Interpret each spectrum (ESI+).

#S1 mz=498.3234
strong (>30%): 108.0477 [C3H10NOS+] 398.3054 [C26H40NO2+] 416.3158 [C26H42NO3+ (CH6O2S lost)] 434.3264 [C26H44NO4+ (CH4OS lost)] 462.3039 [C27H44NO3S+ (2 H2O lost)]
medium (5-30%): 75.0265 [C3H7S+] 337.2531 [C24H33O+] 380.2950 [C26H38NO+] 444.2910 480.3168
Ion C27H48NO5S+, likely [M+H]+ of C27H47NO5S; structure open. Class: Steroids and steroid derivatives. (p = 0.95). Elutes at 4.0 min.
Possible structures for C27H47NO5S [M+H]+ (probability): CC(CCC(=O)NCCS(C)=O)C1CCC2C3C(O)CC4CC(O)CCC4(C)C3CC(O)C12C 19% | CC(CCC(=O)NCCS(C)=O)C1CCC2C3C(O)C(O)C4CC(O)CCC4(C)C3CCC12C (in silico) 11% | not listed 70%

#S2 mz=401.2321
strong (>30%): 365.2105 [C24H29O3+ (2 H2O lost)] 383.2205 [C24H31O4+ (H2O lost)] 401.2307 [C24H33O5+ (precursor)]
medium (5-30%): 81.0700 [C6H9+] 95.0854 [C7H11+] 119.0857 [C9H11+] 157.1013 [C12H13+] 209.1329 [C16H17+] 337.2157 [C23H29O2+ (CH2O2 + H2O lost)] 347.1999 [C24H27O2+ (3 H2O lost)]
Ion formula C24H33O5+; adduct and structure open. (p = 0.99). Elutes at 4.1 min.

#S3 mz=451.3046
strong (>30%): 159.1168 [C12H15+] 355.2634 [C24H35O2+ (C2H8O4 lost)]
medium (5-30%): 81.0699 [C6H9+] 95.0856 [C7H11+] 133.1014 [C10H13+] 135.1171 [C10H15+] 147.1169 [C11H15+] 161.1324 [C12H17+] 356.2660 373.2733 [C24H37O3+ (C2H6O3 lost)]
Ion C26H43O6+, likely [M+H]+ of C26H42O6; structure open. Class: Steroids and steroid derivatives. (p = 0.97). Elutes at 5.1 min.

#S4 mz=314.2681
strong (>30%): 114.1277 [C7H16N+]
medium (5-30%): 100.1121 [C6H14N+] 182.1542 [C11H20NO+] 200.1643 [C11H22NO2+] 314.2679 [C18H36NO3+ (precursor)]
weak (<5%): 115.1311 149.0596 209.1323 251.1796 269.1893
Ion formula C18H36NO3+; adduct and structure open. (p = 0.99). Elutes at 4.4 min.

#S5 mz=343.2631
strong (>30%): 343.2635 [C23H35O2+ (precursor)]
medium (5-30%): 81.0701 [C6H9+] 93.0699 [C7H9+] 95.0854 [C7H11+] 105.0335 [C7H5O+] 107.0855 [C8H11+] 109.1012 [C8H13+] 135.1172 [C10H15+] 147.1171 [C11H15+] 163.0755 [C10H11O2+]
Ion formula C23H35O2+; adduct and structure open. Class: Steroids and steroid derivatives. (p = 0.98). Elutes at 4.0 min.

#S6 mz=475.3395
strong (>30%): 475.3391 [C27H48NaO5+ (precursor)]
medium (5-30%): 93.0699 [C7H9+] 95.0854 [C7H11+] 107.0854 [C8H11+] 109.1014 [C8H13+] 121.1010 [C9H13+] 135.1169 [C10H15+] 149.0963 [C10H13O+] 187.1128 457.3349
Ion C27H48NaO5+, likely [M+Na]+ of C27H48O5; structure open. Class: Steroids and steroid derivatives. This ion alone may not settle the call. (p = 0.92). Elutes at 5.1 min.

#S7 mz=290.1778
strong (>30%): 83.0856 [C6H11+] 126.0912 [C7H12NO+] 135.1166 [C10H15+] 273.1514 [C14H25O3S+ (NH3 lost)]
medium (5-30%): 55.0547 [C4H7+] 95.0857 [C7H11+] 166.0861 177.1271 [C12H17O+] 195.1388 [C12H19O2+ (C2H9NOS lost)] 290.1783 [C14H28NO3S+ (precursor)]
Tentative composition C14H28NO3S+. (p = 0.71). Elutes at 3.3 min.

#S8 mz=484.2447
strong (>30%): 359.1604 [C19H23N2O5+]
medium (5-30%): 126.0914 [C7H12NO+] 152.0708 [C8H10NO2+] 271.1433 [C16H19N2O2+] 331.1650 [C18H23N2O4+] 360.1642 395.2574
weak (<5%): 83.0855 [C6H11+] 332.1668 413.3053
Ion formula C26H34N3O6+; adduct and structure open. Class: Tetrapyrroles and derivatives. (p = 0.98). Elutes at 4.1 min.

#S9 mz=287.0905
strong (>30%): 147.0440 [C9H7O2+] 167.0339 [C8H7O4+] 287.0909 [C16H15O5+ (precursor)]
weak (<5%): 119.0490 [C8H7O+] 123.0440 185.0442 [C8H9O5+] 240.9102 241.1952
Ion formula C16H15O5+; adduct and structure open. Class: Flavonoids. (p = 1.00). Elutes at 5.0 min.

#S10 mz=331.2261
strong (>30%): 121.1011 [C9H13+] 135.1167 [C10H15+] 147.1169 [C11H15+] 161.1325 [C12H17+] 175.1482 [C13H19+] 313.2148 [C21H29O2+ (H2O lost)] 331.2263 [C21H31O3+ (precursor)]
medium (5-30%): 81.0700 [C6H9+] 107.0855 [C8H11+] 133.1012 [C10H13+]
Level 3: related to the [M+H-H2O]+ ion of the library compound, CC1CCC2(C)C(CO)=CCCC2C1(C)CCC(=CC(=O)O)CO, with +C (+12.0000 Da). (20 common, 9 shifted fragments) That gives C21H31O3+. The formula is firmer than the structure. Elutes at 4.1 min.

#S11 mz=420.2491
strong (>30%): 168.1016 [C9H14NO2+] 295.1655 [C15H23N2O4+] 420.2476 [C22H34N3O5+ (precursor)]
medium (5-30%): 72.0811 [C4H10N+] 83.0857 [C6H11+] 126.0915 [C7H12NO+] 194.1044 [C10H14N2O2+•] 249.1599 [C14H21N2O2+] 277.1547 [C15H21N2O3+] 321.1807 [C17H25N2O4+ (C5H9NO lost)]
Ion formula C22H34N3O5+; adduct and structure open. (p = 0.98). Elutes at 3.4 min.

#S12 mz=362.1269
strong (>30%): 151.0754 [C9H11O2+] 231.0323 [C9H11O5S+] 247.1328
medium (5-30%): 127.0753 [C7H11O2+] 229.1223 265.1433 [C15H21O4+ (H3NO3S lost)] 327.0893 [C15H19O6S+ (H2O + NH3 lost)] 327.2296 345.1004 [C15H21O7S+ (NH3 lost)] 345.2421
Ion C15H24NO7S+, likely [M+NH4]+ of C15H20O7S; structure open. (p = 0.96). Elutes at 3.5 min.
Possible structures for C15H20O7S [M+NH4]+ (probability): gamma-CEHC sulfate, Cc1c(OS(=O)(=O)O)cc2c(c1C)OC(C)(CCC(=O)O)CC2 49% | CC1(CCC(=O)O)CCc2cccc(CCOS(=O)(=O)O)c2O1 3% | not listed 48%

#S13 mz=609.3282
strong (>30%): 317.1496 [C17H21N2O4+] 331.1646 [C18H23N2O4+] 484.2441 [C26H34N3O6+]
medium (5-30%): 126.0910 [C7H12NO+] 221.0919 [C11H13N2O3+] 466.2336 [C26H32N3O5+] 485.2455 609.3323 [C33H45N4O7+ (precursor)]
weak (<5%): 184.8392 563.2892
Ion C33H45N4O7+, likely [M+H]+ of C33H44N4O7; structure open. Class: Tetrapyrroles and derivatives. (p = 0.97). Elutes at 4.7 min.

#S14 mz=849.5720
strong (>30%): 353.2477 [C24H33O2+] 371.2582 [C24H35O3+] 389.2688 [C24H37O4+]
medium (5-30%): 95.0853 [C7H11+] 317.2263 [C24H29+] 335.2365 [C24H31O+] 343.2626 [C23H35O2+] 354.2513 372.2618 407.2794 [C24H39O5+]
Ion formula C48H81O12+; adduct and structure open. Class: Steroids and steroid derivatives. (p = 1.00). Elutes at 3.9 min.
Possible structures for C24H40O6 [2M+H]+ (probability): CC(CCC(=O)O)C1CCC2C3C(O)C(O)C4CC(O)CCC4(C)C3CC(O)C12C 30% | 1beta-Hydroxycholic acid, CC(CCC(=O)O)C1CCC2C3C(O)CC4CC(O)CC(O)C4(C)C3CC(O)C12C 7% | 2b-Hydroxycholate, CC(CCC(=O)O)C1CCC2C3C(O)CC4CC(O)C(O)CC4(C)C3CC(O)C12C 6% | CC(CCC(=O)O)C1CCC2C3C(O)CC4(O)CC(O)CCC4(C)C3CC(O)C12C 4% | not listed 53%

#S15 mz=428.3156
strong (>30%): 72.0810 [C4H10N+] 428.3159 [C27H42NO3+ (precursor)]
medium (5-30%): 91.0542 [C7H7+] 95.0854 [C7H11+] 159.1168 [C12H15+] 336.2530 [C20H34NO3+ (C7H8 lost)]
weak (<5%): 81.0699 [C6H9+] 105.0700 [C8H9+] 116.1073 [C6H14NO+] 145.1013 [C11H13+]
Ion formula C27H42NO3+; adduct and structure open. (p = 1.00). Elutes at 4.8 min.

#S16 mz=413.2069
strong (>30%): 121.0284 [C7H5O2+] 150.0914 [C9H12NO+] 168.1019 [C9H14NO2+] 275.1750 [C16H23N2O2+] 293.1856 [C16H25N2O3+]
medium (5-30%): 108.0806 [C7H10N+] 233.1653 [C14H21N2O+]
weak (<5%): 107.0859 [C8H11+] 276.1779 294.1888
Ion formula C23H29N2O5+; adduct and structure open. (p = 0.97). Elutes at 4.4 min.

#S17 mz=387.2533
strong (>30%): 309.1841 333.2206 351.2317 369.2420 387.2528 [C24H35O4+ (precursor)]
medium (5-30%): 95.0855 [C7H11+] 157.1011 [C12H13+] 209.1330 [C16H17+] 213.1637 [C16H21+] 315.2106 [C24H27+ (H8O4 lost)]
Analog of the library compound (CC(CCC(=O)O)C1CCC2C3C(=O)CC4CC(=O)CCC4(C)C3CCC12C); mass difference -2.0157, -H2. (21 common, 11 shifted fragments) Likely C24H34O4, observed as [M+H]+. The formula is firmer than the structure. Elutes at 4.1 min.

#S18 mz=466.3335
strong (>30%): 75.0265 [C3H7S+]
medium (5-30%): 92.0528 [C3H10NS+] 107.0854 [C8H11+] 159.1172 [C12H15+] 161.1326 [C12H17+] 339.2681 [C24H35O+] 418.3329 [C26H44NO3+ (CH4S lost)] 430.3138 [C27H44NOS+ (2 H2O lost)] 431.3184 448.3235 [C27H46NO2S+ (H2O lost)]
Ion C27H48NO3S+, likely [M+H]+ of C27H47NO3S; structure open. Class: Steroids and steroid derivatives. (p = 0.84). Elutes at 5.3 min.
Possible structures for C27H47NO3S [M+H]+ (probability): CSCCNC(=O)CCC(C)C1CCC2C3CCC4CC(O)CCC4(C)C3CC(O)C12C 16% | CSCCNC(=O)CCC(C)C1CCC2C3C(O)CC4CC(O)CCC4(C)C3CCC12C 11% | CSCCNC(=O)CCC(C)C1CCC2C3CC(O)C4CC(O)CCC4(C)C3CCC12C (in silico) 3% | not listed 70%

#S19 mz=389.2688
strong (>30%): 95.0855 [C7H11+] 335.2365 [C24H31O+ (3 H2O lost)] 353.2478 [C24H33O2+ (2 H2O lost)] 371.2583 [C24H35O3+ (H2O lost)]
medium (5-30%): 81.0700 157.1013 [C12H13+] 159.1166 [C12H15+] 197.1324 [C15H17+] 354.2509 372.2604
[M+H-2H2O]+, C24H40O6, CC(CCC(=O)O)C1CCC2C3C(O)C(O)C4CC(O)CCC4(C)C3CC(O)C12C, 3alpha,6beta,7beta,12alpha-Tetrahydroxy-5beta-cholan-24-oic Acid [level 2] Isomers are not excluded. Elutes at 3.3 min.

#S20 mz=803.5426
strong (>30%): 413.2662 [C24H38NaO4+]
medium (5-30%): 411.2518 414.2695
weak (<5%): 113.0861 114.9143 313.2938 412.2499
Ion formula C48H76NaO8+; adduct and structure open. Class: Steroids and steroid derivatives. (p = 1.00). Elutes at 5.3 min.

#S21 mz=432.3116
strong (>30%): 81.0700 [C6H9+] 95.0856 [C7H11+] 109.1014 [C8H13+] 147.1167 [C11H15+] 159.1172 [C12H15+] 199.1479 [C15H19+] 337.2523 [C24H33O+ (C2H9NO3 lost)] 355.2637 [C24H35O2+ (C2H7NO2 lost)] 373.2739 [C24H37O3+ (C2H5NO lost)] 397.3107
Ion formula C26H42NO4+; adduct and structure open. (p = 0.97). Elutes at 4.5 min.

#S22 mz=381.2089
strong (>30%): 269.1899 [C19H25O+] 315.1951 [C20H27O3+ (CH6OS lost)] 363.1985 [C21H31O3S+ (H2O lost)]
medium (5-30%): 61.0111 [C2H5S+] 81.0702 [C6H9+] 107.0857 [C8H11+] 119.0860 [C9H11+] 251.1790 [C19H23+] 316.1995 364.2025
Tentative composition C21H33O4S+. (p = 0.54). Elutes at 5.1 min.

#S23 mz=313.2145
strong (>30%): 119.0855 [C9H11+] 133.1011 [C10H13+] 157.1012 [C12H13+] 159.1168 [C12H15+] 171.1168 [C13H15+] 313.2154 [C21H29O2+ (precursor)]
medium (5-30%): 145.1011 [C11H13+] 173.1325 [C13H17+] 185.1322 [C14H17+] 199.1480 [C15H19+]
Tentative composition C21H29O2+. (p = 0.81). Elutes at 4.5 min.

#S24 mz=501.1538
strong (>30%): 107.0491 [C7H7O+] 195.0288 [C9H7O5+] 313.0703 [C17H13O6+] 395.1129 [C22H19O7+] 407.1129 [C23H19O7+ (C6H6O lost)]
medium (5-30%): 128.0707 259.0599 [C14H11O5+] 267.0650 [C16H11O4+] 271.0594 [C15H11O5+] 301.0707 [C16H13O6+]
Ion C29H25O8+, likely [M+H]+ of C29H24O8; structure open. Class: Diarylheptanoids. (p = 0.96). Elutes at 5.3 min.
Possible structures for C29H24O8 [M+H]+ (probability): gericudranin D, O=C1c2c(O)c(Cc3ccc(O)cc3)c(O)c(Cc3ccc(O)cc3)c2OC(c2ccc(O)cc2)C1O 13% | not listed 87%

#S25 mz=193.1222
strong (>30%): 135.0440 [C8H7O2+ (C4H10 lost)] 147.1168 [C11H15+ (CH2O2 lost)] 193.1225 [C12H17O2+ (precursor)]
medium (5-30%): 58.0656 81.0699 [C6H9+] 105.0700 [C8H9+ (C4H8O2 lost)] 119.0855 [C9H11+ (C3H6O2 lost)] 133.1010 [C10H13+ (C2H4O2 lost)] 157.1011 [C12H13+ (2 H2O lost)] 175.1113 [C12H15O+ (H2O lost)]
Ion formula C12H17O2+; adduct and structure open. (p = 1.00). Elutes at 3.4 min.

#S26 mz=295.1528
strong (>30%): 165.0911 231.1379 [C15H19O2+ (CH2O2 + H2O lost)] 241.1222 [C16H17O2+ (3 H2O lost)] 259.1326 [C16H19O3+ (2 H2O lost)] 277.1429 [C16H21O4+ (H2O lost)]
medium (5-30%): 189.0910 [C12H13O2+] 203.1061 [C13H15O2+ (C3H8O3 lost)] 213.1271 [C15H17O+ (CH6O4 lost)] 215.1066 [C14H15O2+ (C2H8O3 lost)] 217.1229 [C14H17O2+ (C2H6O3 lost)]
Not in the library, but it fragments like Scalesin (C=C1C(=O)OC2C1CCC(=C)C1CCC(O)(CO)C12) offset by +30.0106 = +CH2O. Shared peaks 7, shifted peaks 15. So [M+H]+ of C16H22O5. The link is tentative. Elutes at 4.1 min.

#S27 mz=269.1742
strong (>30%): 223.1694 [C14H23O2+ (CH2O2 lost)] 251.1637 [C15H23O3+ (H2O lost)]
medium (5-30%): 56.9652 69.0703 [C5H9+] 85.1013 [C6H13+] 97.0285 [C5H5O2+] 109.1012 [C8H13+] 139.0749 [C8H11O2+] 139.1119 [C9H15O+] 229.1158
Ion C15H25O4+, likely [M+H]+ of C15H24O4; structure open. (p = 0.95). Elutes at 4.6 min.

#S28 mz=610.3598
strong (>30%): 301.1539 [C17H21N2O3+] 344.1730 468.2493 [C26H34N3O5+] 593.3334 [C33H45N4O6+ (NH3 lost)]
medium (5-30%): 83.0857 [C6H11+] 180.1021 [C10H14NO2+] 329.1488 [C18H21N2O4+] 343.1655 [C19H23N2O4+] 469.2538 594.3363
Ion C33H48N5O6+, likely [M+NH4]+ of C33H44N4O6; structure open. Class: Tetrapyrroles and derivatives. (p = 0.99). Elutes at 3.7 min.
Possible structures for C33H44N4O6 [M+NH4]+ (probability): Urobilinogen, CCC1=C(C)C(Cc2[nH]c(Cc3[nH]c(CC4NC(=O)C(C)=C4CC)c(C)c3CCC(=O)O)c(CCC(=O)O)c2C)NC1=O 46% | CCC1=C(C)C(Cc2[nH]c(Cc3[nH]c(CC4NC(=O)C(CC)=C4C)c(C)c3CCC(=O)O)c(CCC(=O)O)c2C)NC1=O 6% | not listed 48%

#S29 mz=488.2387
strong (>30%): 345.1447 [C18H21N2O5+]
medium (5-30%): 346.1468
weak (<5%): 55.0547 83.0856 126.0913 [C7H12NO+] 180.1013 [C10H14NO2+] 327.1335 488.2367 [C25H34N3O7+ (precursor)]
Ion formula C25H34N3O7+; adduct and structure open. (p = 0.96). Elutes at 3.8 min.

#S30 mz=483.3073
strong (>30%): 483.3083 [C28H44NaO5+ (precursor)]
medium (5-30%): 95.0854 [C7H11+] 107.0856 [C8H11+] 109.1011 [C8H13+] 175.1471 [C13H19+] 411.2897 [C27H39O3+ (CH5NaO2 lost)] 412.2934 413.3065 [C27H41O3+ (CH3NaO2 lost)] 429.3002 [C27H41O4+ (CH3NaO lost)] 430.3025
Ion formula C28H44NaO5+; adduct and structure open. This ion alone may not settle the call. (p = 0.95). Elutes at 5.2 min.

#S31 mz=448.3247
strong (>30%): 75.0266 [C3H7S+] 430.3136 [C27H44NOS+ (H2O lost)]
medium (5-30%): 81.0701 [C6H9+] 92.0528 [C3H10NS+] 107.0856 [C8H11+] 174.0947 [C8H16NOS+] 215.1797 [C16H23+] 339.2690 [C24H35O+] 431.3186 448.3244 [C27H46NO2S+ (precursor)]
Tentative composition C27H46NO2S+. (p = 0.84). Elutes at 5.6 min.

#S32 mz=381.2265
strong (>30%): 105.0699 [C8H9+] 327.1961 [C21H27O3+ (3 H2O lost)] 345.2063 [C21H29O4+ (2 H2O lost)] 363.2174 [C21H31O5+ (H2O lost)]
medium (5-30%): 131.0855 [C10H11+] 133.1010 [C10H13+] 145.1014 [C11H13+] 147.1166 [C11H15+] 151.0757 [C9H11O2+] 157.1012 [C12H13+]
Tentative composition C21H33O6+. (p = 0.78). Elutes at 3.6 min.

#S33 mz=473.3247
strong (>30%): 473.3283 [C29H45O5+ (precursor)]
medium (5-30%): 95.0855 [C7H11+] 107.0853 [C8H11+] 109.1012 [C8H13+] 121.1014 [C9H13+] 133.1004 [C10H13+] 140.0683 145.1019 [C11H13+] 159.1168 [C12H15+] 455.3147 [C29H43O4+ (H2O lost)]
Level 4: C29H45O5+. Elutes at 4.5 min.

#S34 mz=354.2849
strong (>30%): 103.0753 [C5H11O2+]
medium (5-30%): 59.0496 [C3H7O+] 87.0441 [C4H7O2+] 308.8992
weak (<5%): 57.0704 104.0787
Ion C17H40NO6+, likely [M+NH4]+ of C17H36O6; structure open. Class: Organooxygen compounds. (p = 0.93). Elutes at 5.6 min.
Possible structures for C17H36O6 [M+NH4]+ (probability): CCCCOCCOCCOCOCCOCCOCCCC 42% | not listed 58%

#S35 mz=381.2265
strong (>30%): 345.2061 [C21H29O4+ (2 H2O lost)]
medium (5-30%): 103.0390 [C4H7O3+] 175.1117 [C12H15O+] 281.1887 [C20H25O+] 299.2002 [C20H27O2+ (CH6O4 lost)] 309.1844 [C21H25O2+ (H8O4 lost)] 327.1948 [C21H27O3+ (3 H2O lost)] 346.2085 363.2161 [C21H31O5+ (H2O lost)] 381.2320
Tentative composition C21H33O6+. Class: Steroids and steroid derivatives. (p = 0.78). Elutes at 4.1 min.

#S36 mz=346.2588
strong (>30%): 60.0448 [C2H6NO+]
medium (5-30%): 107.0852 [C8H11+] 160.1332 [C8H18NO2+] 173.1168 [C9H17O3+] 201.0909 297.1233 311.1992 329.1733 329.2119 346.2597 [C18H36NO5+ (precursor)]
Ion formula C18H36NO5+; adduct and structure open. (p = 0.94). Elutes at 3.8 min.

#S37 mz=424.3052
strong (>30%): 100.0756 [C5H10NO+] 335.2363 [C24H31O+ (H11NO4 lost)] 352.2648 [C24H34NO+ (H8O4 lost)] 353.2476 [C24H33O2+ (H9NO3 lost)] 370.2772
medium (5-30%): 81.0702 [C6H9+] 95.0856 [C7H11+] 211.1484 [C16H19+] 317.2272 406.2973
Ion formula C24H42NO5+; adduct and structure open. Class: Steroids and steroid derivatives. (p = 0.99). Elutes at 3.6 min.
Possible structures (probability): 7-Ketodeoxycholic acid, CC(CCC(=O)O)C1CCC2C3C(=O)CC4CC(O)CCC4(C)C3CC(O)C12C as [M+NH4]+ 7% | CC(CCC(N)=O)C1CCC2C3C(O)C(O)C4CC(O)CCC4(C)C3CC(O)C12C as [M+H]+ (in silico) 6% | CC(CCC(=O)O)C1CCC2C3C(CC(O)C12C)C1(C)CCC(O)CC1CC3(N)O as [M+H]+ 4% | not listed 83%

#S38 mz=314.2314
strong (>30%): 85.0285 [C4H5O2+] 314.2325 [C17H32NO4+ (precursor)]
medium (5-30%): 153.1275 [C10H17O+] 157.0497 [C7H9O4+] 212.2009 [C13H26NO+] 223.1163 232.1226 255.1586 [C14H23O4+ (C3H9N lost)]
weak (<5%): 60.0813 [C3H10N+] 69.0703 [C5H9+]
CAR 10:1, C17H31NO4, [M+H]+; acylcarnitine by its class-specific fragments. The chain is known only by its carbons and double bonds. Elutes at 4.2 min.

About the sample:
Source: Rattus norvegicus
Instrument: maXis
Material: feces
Method: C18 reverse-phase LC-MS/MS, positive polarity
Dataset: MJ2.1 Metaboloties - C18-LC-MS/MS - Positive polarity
